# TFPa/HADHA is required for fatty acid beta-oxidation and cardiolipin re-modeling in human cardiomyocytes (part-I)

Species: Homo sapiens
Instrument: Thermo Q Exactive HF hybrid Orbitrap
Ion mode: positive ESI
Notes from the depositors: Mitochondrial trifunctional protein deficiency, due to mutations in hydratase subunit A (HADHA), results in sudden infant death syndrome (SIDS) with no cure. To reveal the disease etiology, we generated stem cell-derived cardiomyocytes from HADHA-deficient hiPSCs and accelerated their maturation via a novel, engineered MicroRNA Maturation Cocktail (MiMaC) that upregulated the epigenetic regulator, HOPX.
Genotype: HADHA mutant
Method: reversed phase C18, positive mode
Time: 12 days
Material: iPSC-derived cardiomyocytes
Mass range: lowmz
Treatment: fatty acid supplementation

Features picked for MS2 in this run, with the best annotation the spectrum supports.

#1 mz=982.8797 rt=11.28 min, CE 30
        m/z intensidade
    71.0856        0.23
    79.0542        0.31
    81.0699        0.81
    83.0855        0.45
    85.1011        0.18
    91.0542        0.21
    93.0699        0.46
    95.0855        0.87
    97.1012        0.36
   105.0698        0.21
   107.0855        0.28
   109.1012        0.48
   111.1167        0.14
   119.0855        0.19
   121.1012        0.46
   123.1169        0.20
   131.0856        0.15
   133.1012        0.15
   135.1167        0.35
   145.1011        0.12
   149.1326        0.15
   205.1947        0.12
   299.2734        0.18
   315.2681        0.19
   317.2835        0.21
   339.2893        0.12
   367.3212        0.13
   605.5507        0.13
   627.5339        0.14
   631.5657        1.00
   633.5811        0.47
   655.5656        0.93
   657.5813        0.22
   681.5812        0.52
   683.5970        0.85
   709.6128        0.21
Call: Lipid: TG 60:5 (C63H112O6, [M+NH4]+).
Peak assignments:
- 71.0856 C5H11+
- 79.0542 C6H7+
- 81.0699 C6H9+
- 83.0855 C6H11+
- 85.1011 C6H13+
- 91.0542 C7H7+
- 93.0699 C7H9+
- 95.0855 C7H11+
- 97.1012 C7H13+
- 105.0698 C8H9+
- 107.0855 C8H11+
- 109.1012 C8H13+
- 111.1167 C8H15+
- 119.0855 C9H11+
- 121.1012 C9H13+
- 123.1169 C9H15+
- 131.0856 C10H11+
- 133.1012 C10H13+
- 135.1167 C10H15+
- 145.1011 C11H13+
- 149.1326 C11H17+
- 205.1947 C15H25+
- 299.2734 C22H35+
- 315.2681 C22H35O+
- 317.2835 C22H37O+
- 339.2893 C21H39O3+
- 367.3212 C23H43O3+
- 605.5507 C39H73O4+
- 627.5339 C41H71O4+
- 631.5657 C41H75O4+
- 633.5811 C41H77O4+
- 655.5656 C43H75O4+
- 657.5813 C43H77O4+
- 681.5812 C45H77O4+
- 683.5970 C45H79O4+
- 709.6128 C47H81O4+

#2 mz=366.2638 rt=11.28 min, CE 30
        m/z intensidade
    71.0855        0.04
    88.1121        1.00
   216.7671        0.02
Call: Ion formula C21H36NO4+; adduct and structure open.
Peak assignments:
- 88.1121 C5H14N+

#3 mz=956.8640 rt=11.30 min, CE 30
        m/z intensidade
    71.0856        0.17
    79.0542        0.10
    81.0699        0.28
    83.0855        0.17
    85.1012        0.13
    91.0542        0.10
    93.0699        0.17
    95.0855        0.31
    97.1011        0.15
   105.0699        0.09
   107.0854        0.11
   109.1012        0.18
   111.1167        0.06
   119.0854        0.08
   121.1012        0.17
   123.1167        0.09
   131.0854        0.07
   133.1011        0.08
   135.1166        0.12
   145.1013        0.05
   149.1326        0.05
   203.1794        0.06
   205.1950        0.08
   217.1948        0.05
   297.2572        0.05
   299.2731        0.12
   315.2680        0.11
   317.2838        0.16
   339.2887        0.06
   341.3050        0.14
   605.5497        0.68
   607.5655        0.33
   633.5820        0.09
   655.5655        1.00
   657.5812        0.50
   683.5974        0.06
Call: Level 3: TG 58:4 | C61H110O6 | [M+NH4]+.
Peak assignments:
- 71.0856 C5H11+
- 79.0542 C6H7+
- 81.0699 C6H9+
- 83.0855 C6H11+
- 85.1012 C6H13+
- 91.0542 C7H7+
- 93.0699 C7H9+
- 95.0855 C7H11+
- 97.1011 C7H13+
- 105.0699 C8H9+
- 107.0854 C8H11+
- 109.1012 C8H13+
- 111.1167 C8H15+
- 119.0854 C9H11+
- 121.1012 C9H13+
- 123.1167 C9H15+
- 131.0854 C10H11+
- 133.1011 C10H13+
- 135.1166 C10H15+
- 145.1013 C11H13+
- 149.1326 C11H17+
- 203.1794 C15H23+
- 205.1950 C15H25+
- 217.1948 C16H25+
- 297.2572 C22H33+
- 299.2731 C22H35+
- 315.2680 C22H35O+
- 317.2838 C22H37O+
- 339.2887 C21H39O3+
- 341.3050 C21H41O3+
- 605.5497 C39H73O4+
- 607.5655 C39H75O4+
- 633.5820 C41H77O4+
- 655.5655 C43H75O4+
- 657.5812 C43H77O4+
- 683.5974 C45H79O4+

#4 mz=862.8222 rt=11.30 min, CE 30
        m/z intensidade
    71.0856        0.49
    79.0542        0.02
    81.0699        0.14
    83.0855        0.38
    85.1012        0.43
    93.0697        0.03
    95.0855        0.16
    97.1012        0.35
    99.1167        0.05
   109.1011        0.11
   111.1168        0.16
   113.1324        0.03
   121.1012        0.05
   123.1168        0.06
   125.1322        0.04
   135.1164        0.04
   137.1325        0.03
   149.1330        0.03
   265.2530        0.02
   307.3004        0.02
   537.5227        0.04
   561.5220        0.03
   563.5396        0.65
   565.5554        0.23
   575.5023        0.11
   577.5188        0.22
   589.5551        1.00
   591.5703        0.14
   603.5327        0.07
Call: Likely formula C55H104O5 ([M+NH4]+, ion C55H108NO5+). Likely class: Glycerolipids.
Peak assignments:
- 71.0856 C5H11+
- 81.0699 C6H9+
- 83.0855 C6H11+
- 85.1012 C6H13+
- 95.0855 C7H11+
- 97.1012 C7H13+
- 99.1167 C7H15+
- 109.1011 C8H13+
- 111.1168 C8H15+
- 121.1012 C9H13+
- 123.1168 C9H15+
- 125.1322 C9H17+
- 563.5396 C37H71O3+
- 565.5554 C37H73O3+
- 577.5188 C37H69O4+
- 589.5551 C39H73O3+
- 591.5703 C39H75O3+

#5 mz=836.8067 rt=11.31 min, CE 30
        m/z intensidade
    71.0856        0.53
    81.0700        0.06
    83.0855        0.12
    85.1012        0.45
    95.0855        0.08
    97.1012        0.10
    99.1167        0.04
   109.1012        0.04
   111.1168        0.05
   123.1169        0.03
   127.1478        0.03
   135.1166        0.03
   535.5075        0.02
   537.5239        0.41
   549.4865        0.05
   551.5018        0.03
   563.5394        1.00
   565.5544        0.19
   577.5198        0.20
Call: Likely formula C53H102O5 ([M+NH4]+, ion C53H106NO5+). Likely class: Glycerolipids.
Peak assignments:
- 71.0856 C5H11+
- 81.0700 C6H9+
- 83.0855 C6H11+
- 85.1012 C6H13+
- 95.0855 C7H11+
- 97.1012 C7H13+
- 99.1167 C7H15+
- 109.1012 C8H13+
- 111.1168 C8H15+
- 537.5239 C35H69O3+
- 563.5394 C37H71O3+
- 565.5544 C37H73O3+

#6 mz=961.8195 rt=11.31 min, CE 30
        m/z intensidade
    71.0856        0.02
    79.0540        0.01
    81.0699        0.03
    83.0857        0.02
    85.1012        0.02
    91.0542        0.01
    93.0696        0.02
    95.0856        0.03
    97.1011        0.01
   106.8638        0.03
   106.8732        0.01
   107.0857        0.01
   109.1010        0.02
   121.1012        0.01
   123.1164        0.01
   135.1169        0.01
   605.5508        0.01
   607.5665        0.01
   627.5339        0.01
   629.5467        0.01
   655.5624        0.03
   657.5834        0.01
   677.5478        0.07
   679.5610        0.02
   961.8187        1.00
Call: Best ion formula, uncertain: C61H110NaO6+.
Peak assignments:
- 71.0856 C5H11+
- 79.0540 C6H7+
- 81.0699 C6H9+
- 83.0857 C6H11+
- 85.1012 C6H13+
- 91.0542 C7H7+
- 93.0696 C7H9+
- 95.0856 C7H11+
- 97.1011 C7H13+
- 107.0857 C8H11+
- 109.1010 C8H13+
- 121.1012 C9H13+
- 123.1164 C9H15+
- 135.1169 C10H15+
- 605.5508 C39H73O4+
- 607.5665 C39H75O4+
- 629.5467 C39H74NaO4+
- 655.5624 C41H76NaO4+
- 657.5834 C43H77O4+
- 677.5478 C43H74NaO4+
- 961.8187 C61H110NaO6+ precursor

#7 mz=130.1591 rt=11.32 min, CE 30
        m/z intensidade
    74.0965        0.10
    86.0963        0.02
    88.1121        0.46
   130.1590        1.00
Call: Ion formula C8H20N+; adduct and structure open. Likely class: Organonitrogen compounds.
Peak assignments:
- 74.0965 C4H12N+ (C4H8 lost)
- 86.0963 C5H12N+ (C3H8 lost)
- 88.1121 C5H14N+ (C3H6 lost)
- 130.1590 C8H20N+ precursor

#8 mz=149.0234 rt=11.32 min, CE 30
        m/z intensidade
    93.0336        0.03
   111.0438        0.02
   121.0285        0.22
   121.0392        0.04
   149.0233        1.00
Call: Ion formula C8H5O3+; adduct and structure open.
Peak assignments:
- 93.0336 C6H5O+ (C2O2 lost)
- 121.0285 C7H5O2+ (CO lost)
- 149.0233 C8H5O3+ precursor

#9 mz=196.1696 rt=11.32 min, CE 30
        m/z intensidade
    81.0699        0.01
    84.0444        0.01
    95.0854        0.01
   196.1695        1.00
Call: Ion formula C12H22NO+; adduct and structure open.
Peak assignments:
- 81.0699 C6H9+
- 84.0444 C4H6NO+
- 95.0854 C7H11+
- 196.1695 C12H22NO+ precursor

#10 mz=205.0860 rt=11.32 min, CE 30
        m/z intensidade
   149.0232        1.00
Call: Ion formula C12H13O3+; adduct and structure open.
Peak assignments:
- 149.0232 C8H5O3+ (C4H8 lost)

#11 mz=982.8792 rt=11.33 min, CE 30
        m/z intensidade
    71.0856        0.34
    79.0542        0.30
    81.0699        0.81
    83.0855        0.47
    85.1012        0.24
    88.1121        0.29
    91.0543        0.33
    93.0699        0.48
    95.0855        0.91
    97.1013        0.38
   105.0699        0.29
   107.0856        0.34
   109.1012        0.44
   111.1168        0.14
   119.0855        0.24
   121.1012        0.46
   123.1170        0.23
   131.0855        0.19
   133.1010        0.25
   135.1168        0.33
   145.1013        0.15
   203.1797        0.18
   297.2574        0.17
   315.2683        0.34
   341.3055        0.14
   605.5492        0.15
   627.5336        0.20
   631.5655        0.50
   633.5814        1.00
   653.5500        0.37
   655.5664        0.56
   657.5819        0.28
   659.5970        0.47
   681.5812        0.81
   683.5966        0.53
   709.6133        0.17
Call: Ion formula C63H116NO6+; adduct and structure open. Likely class: Glycerolipids.
Peak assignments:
- 71.0856 C5H11+
- 79.0542 C6H7+
- 81.0699 C6H9+
- 83.0855 C6H11+
- 85.1012 C6H13+
- 91.0543 C7H7+
- 93.0699 C7H9+
- 95.0855 C7H11+
- 97.1013 C7H13+
- 105.0699 C8H9+
- 107.0856 C8H11+
- 109.1012 C8H13+
- 111.1168 C8H15+
- 119.0855 C9H11+
- 121.1012 C9H13+
- 123.1170 C9H15+
- 131.0855 C10H11+
- 133.1010 C10H13+
- 135.1168 C10H15+
- 145.1013 C11H13+
- 203.1797 C15H23+
- 297.2574 C22H33+
- 315.2683 C22H35O+
- 341.3055 C21H41O3+
- 605.5492 C39H73O4+
- 627.5336 C41H71O4+
- 631.5655 C41H75O4+
- 633.5814 C41H77O4+
- 653.5500 C43H73O4+
- 655.5664 C43H75O4+
- 657.5819 C43H77O4+
- 659.5970 C43H79O4+
- 681.5812 C45H77O4+
- 683.5966 C45H79O4+
- 709.6133 C47H81O4+

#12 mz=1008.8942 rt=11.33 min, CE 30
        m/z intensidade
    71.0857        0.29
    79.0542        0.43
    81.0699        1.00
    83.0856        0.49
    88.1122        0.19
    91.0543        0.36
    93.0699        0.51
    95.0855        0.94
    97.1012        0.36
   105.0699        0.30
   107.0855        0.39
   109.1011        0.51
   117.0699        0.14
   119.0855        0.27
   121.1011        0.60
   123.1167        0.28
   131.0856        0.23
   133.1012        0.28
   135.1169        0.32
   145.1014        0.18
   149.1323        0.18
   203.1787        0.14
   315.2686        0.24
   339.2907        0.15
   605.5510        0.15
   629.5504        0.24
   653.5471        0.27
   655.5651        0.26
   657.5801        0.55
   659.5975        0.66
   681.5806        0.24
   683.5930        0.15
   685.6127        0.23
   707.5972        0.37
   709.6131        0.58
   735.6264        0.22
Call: Ion formula C65H118NO6+; adduct and structure open. Likely class: Glycerolipids.
Peak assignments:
- 71.0857 C5H11+
- 79.0542 C6H7+
- 81.0699 C6H9+
- 83.0856 C6H11+
- 91.0543 C7H7+
- 93.0699 C7H9+
- 95.0855 C7H11+
- 97.1012 C7H13+
- 105.0699 C8H9+
- 107.0855 C8H11+
- 109.1011 C8H13+
- 117.0699 C9H9+
- 119.0855 C9H11+
- 121.1011 C9H13+
- 123.1167 C9H15+
- 131.0856 C10H11+
- 133.1012 C10H13+
- 135.1169 C10H15+
- 145.1014 C11H13+
- 149.1323 C11H17+
- 203.1787 C15H23+
- 315.2686 C22H35O+
- 605.5510 C39H73O4+
- 629.5504 C41H73O4+
- 655.5651 C43H75O4+
- 657.5801 C43H77O4+
- 659.5975 C43H79O4+
- 681.5806 C45H77O4+
- 685.6127 C45H81O4+
- 707.5972 C47H79O4+
- 709.6131 C47H81O4+
- 735.6264 C49H83O4+

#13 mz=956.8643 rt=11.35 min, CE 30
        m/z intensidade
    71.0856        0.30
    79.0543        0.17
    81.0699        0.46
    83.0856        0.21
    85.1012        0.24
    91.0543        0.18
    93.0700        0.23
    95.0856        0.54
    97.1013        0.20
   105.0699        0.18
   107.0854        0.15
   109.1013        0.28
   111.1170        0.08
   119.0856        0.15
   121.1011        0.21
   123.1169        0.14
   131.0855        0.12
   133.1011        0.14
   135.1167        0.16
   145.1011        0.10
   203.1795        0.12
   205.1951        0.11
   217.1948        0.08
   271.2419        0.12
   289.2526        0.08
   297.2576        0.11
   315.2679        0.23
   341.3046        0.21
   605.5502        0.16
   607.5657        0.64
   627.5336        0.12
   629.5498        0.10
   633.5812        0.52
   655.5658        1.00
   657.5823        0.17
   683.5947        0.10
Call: [M+NH4]+ of TG 58:4, C61H110O6 (rule-based lipid annotation).
Peak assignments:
- 71.0856 C5H11+
- 79.0543 C6H7+
- 81.0699 C6H9+
- 83.0856 C6H11+
- 85.1012 C6H13+
- 91.0543 C7H7+
- 93.0700 C7H9+
- 95.0856 C7H11+
- 97.1013 C7H13+
- 105.0699 C8H9+
- 107.0854 C8H11+
- 109.1013 C8H13+
- 111.1170 C8H15+
- 119.0856 C9H11+
- 121.1011 C9H13+
- 123.1169 C9H15+
- 131.0855 C10H11+
- 133.1011 C10H13+
- 135.1167 C10H15+
- 145.1011 C11H13+
- 203.1795 C15H23+
- 205.1951 C15H25+
- 217.1948 C16H25+
- 271.2419 C20H31+
- 289.2526 C20H33O+
- 297.2576 C22H33+
- 315.2679 C22H35O+
- 341.3046 C21H41O3+
- 605.5502 C39H73O4+
- 607.5657 C39H75O4+
- 627.5336 C41H71O4+
- 629.5498 C41H73O4+
- 633.5812 C41H77O4+
- 655.5658 C43H75O4+
- 657.5823 C43H77O4+

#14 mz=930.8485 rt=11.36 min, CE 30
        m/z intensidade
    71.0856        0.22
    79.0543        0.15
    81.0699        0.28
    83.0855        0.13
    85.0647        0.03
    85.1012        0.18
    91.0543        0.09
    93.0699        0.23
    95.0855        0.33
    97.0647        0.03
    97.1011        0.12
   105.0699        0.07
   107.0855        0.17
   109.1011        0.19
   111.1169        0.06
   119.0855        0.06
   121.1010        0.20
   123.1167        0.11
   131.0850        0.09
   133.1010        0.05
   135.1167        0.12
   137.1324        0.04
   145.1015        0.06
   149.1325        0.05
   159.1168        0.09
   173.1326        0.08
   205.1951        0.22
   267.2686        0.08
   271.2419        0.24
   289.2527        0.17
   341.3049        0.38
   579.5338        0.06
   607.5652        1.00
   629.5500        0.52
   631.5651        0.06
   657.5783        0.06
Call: Level 3: TG 56:3 | C59H108O6 | [M+NH4]+.
Peak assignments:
- 71.0856 C5H11+
- 79.0543 C6H7+
- 81.0699 C6H9+
- 83.0855 C6H11+
- 85.1012 C6H13+
- 91.0543 C7H7+
- 93.0699 C7H9+
- 95.0855 C7H11+
- 97.1011 C7H13+
- 105.0699 C8H9+
- 107.0855 C8H11+
- 109.1011 C8H13+
- 111.1169 C8H15+
- 119.0855 C9H11+
- 121.1010 C9H13+
- 123.1167 C9H15+
- 131.0850 C10H11+
- 133.1010 C10H13+
- 135.1167 C10H15+
- 137.1324 C10H17+
- 145.1015 C11H13+
- 149.1325 C11H17+
- 159.1168 C12H15+
- 173.1326 C13H17+
- 205.1951 C15H25+
- 267.2686 C18H35O+
- 271.2419 C20H31+
- 289.2527 C20H33O+
- 341.3049 C21H41O3+
- 579.5338 C37H71O4+
- 607.5652 C39H75O4+
- 629.5500 C41H73O4+
- 631.5651 C41H75O4+

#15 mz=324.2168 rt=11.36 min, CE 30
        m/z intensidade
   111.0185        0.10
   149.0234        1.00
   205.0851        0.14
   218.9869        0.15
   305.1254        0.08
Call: Ion formula C18H30NO4+; adduct and structure open. Likely class: Benzene and substituted derivatives.
Peak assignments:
- 149.0234 C8H5O3+

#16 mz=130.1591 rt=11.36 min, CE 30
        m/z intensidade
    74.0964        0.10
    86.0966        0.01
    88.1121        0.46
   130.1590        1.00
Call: Ion formula C8H20N+; adduct and structure open. Likely class: Organonitrogen compounds.
Peak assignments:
- 74.0964 C4H12N+ (C4H8 lost)
- 88.1121 C5H14N+ (C3H6 lost)
- 130.1590 C8H20N+ precursor

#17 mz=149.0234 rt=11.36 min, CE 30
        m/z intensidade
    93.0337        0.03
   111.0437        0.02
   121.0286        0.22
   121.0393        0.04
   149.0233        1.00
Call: Ion formula C8H5O3+; adduct and structure open.
Peak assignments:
- 93.0337 C6H5O+ (C2O2 lost)
- 121.0286 C7H5O2+ (CO lost)
- 149.0233 C8H5O3+ precursor

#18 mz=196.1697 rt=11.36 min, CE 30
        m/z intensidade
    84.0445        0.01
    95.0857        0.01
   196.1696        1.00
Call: Ion formula C12H22NO+; adduct and structure open.
Peak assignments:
- 84.0445 C4H6NO+
- 95.0857 C7H11+
- 196.1696 C12H22NO+ precursor
